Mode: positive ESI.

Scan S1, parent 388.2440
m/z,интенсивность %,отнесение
275.1595,3,
243.1335,16,C11H19N2O4+
215.1386,100,C10H19N2O3+
183.1125,19,C9H15N2O2+
170.1172,25,C9H16NO2+
146.1173,21,C7H16NO2+
141.1020,7,C7H13N2O+
102.0552,9,C4H8NO2+
86.0968,45,C5H12N+
Assignment: C18H34N3O6+; most likely C18H33N3O6 as [M+H]+. No structure assigned. RT 5.2 min.

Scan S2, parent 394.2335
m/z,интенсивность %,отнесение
221.1283,5,C12H17N2O2+
215.1389,18,C10H19N2O3+
187.1440,100,C9H19N2O2+
180.1018,51,C10H14NO2+
143.1179,7,C7H15N2O+
142.1226,5,C8H16NO+
120.0809,44,
101.0713,17,C4H9N2O+
86.0969,31,C5H12N+
84.0449,6,C4H6NO+
Assignment: C20H32N3O5+; most likely C20H31N3O5 as [M+H]+. No structure assigned. RT 5.3 min.
Possible structures for C20H31N3O5 [M+H]+ (probability): COC(=O)C(Cc1ccccc1)NC(=O)C(CC(C)C)NC(=O)C(N)C(C)O (in silico) (0.12); CCC(C)C(NC(=O)C(N)C(C)O)C(=O)NC(Cc1ccccc1)C(=O)OC (in silico) (0.05); none of these (0.83)

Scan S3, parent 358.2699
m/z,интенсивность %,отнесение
259.2014,5,C13H27N2O3+ (loss of C5H9NO)
213.1596,25,C11H21N2O2+
199.1804,4,C11H23N2O+
185.1648,82,C10H21N2O+
146.1175,27,C7H16NO2+
86.0969,100,C5H12N+
Assignment: C18H36N3O4+; most likely C18H35N3O4 as [M+H]+. No structure assigned. Class: Polypeptides. RT 5.3 min.

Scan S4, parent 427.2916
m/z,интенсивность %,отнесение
282.1810,10,C14H24N3O3+
243.1704,100,C12H23N2O3+
183.1493,12,C10H19N2O+
169.0972,27,C8H13N2O2+
157.1336,18,C8H17N2O+
146.1176,18,C7H16NO2+
141.1023,15,C7H13N2O+
130.0864,17,C6H12NO2+
117.0549,30,C5H9O3+
86.0970,46,C5H12N+
Assignment: Ion formula C21H39N4O5+; adduct and structure open. This ion alone may not settle the call. RT 5.3 min.

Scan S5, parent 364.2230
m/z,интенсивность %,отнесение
293.1854,3,
185.1282,14,C9H17N2O2+
180.1017,100,C10H14NO2+
163.0751,5,C10H11O2+
157.1334,72,C8H17N2O+
131.0490,3,
121.0648,4,
120.0808,95,
86.0969,71,C5H12N+
Assignment: C19H30N3O4+; most likely C19H29N3O4 as [M+H]+. No structure assigned. RT 5.3 min.
Possible structures for C19H29N3O4 [M+H]+ (probability): COC(=O)C(Cc1ccccc1)NC(=O)C(C)NC(=O)C(N)CC(C)C (in silico) (0.14); COC(=O)C(Cc1ccccc1)NC(=O)C(CC(C)C)NC(=O)C(C)N (in silico) (0.04); none of these (0.82)

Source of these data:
Species named by the depositors: Lingulodinium
Mass spectrometer: Q Exactive
Preparation in this study: PPL solid-phase extraction of seawater DOM and sea spray aerosol samples; untargeted LC-MS/MS on a Q Exactive in positive mode.
Method: positive mode
Setting: coastal pier, red tide bloom
Material: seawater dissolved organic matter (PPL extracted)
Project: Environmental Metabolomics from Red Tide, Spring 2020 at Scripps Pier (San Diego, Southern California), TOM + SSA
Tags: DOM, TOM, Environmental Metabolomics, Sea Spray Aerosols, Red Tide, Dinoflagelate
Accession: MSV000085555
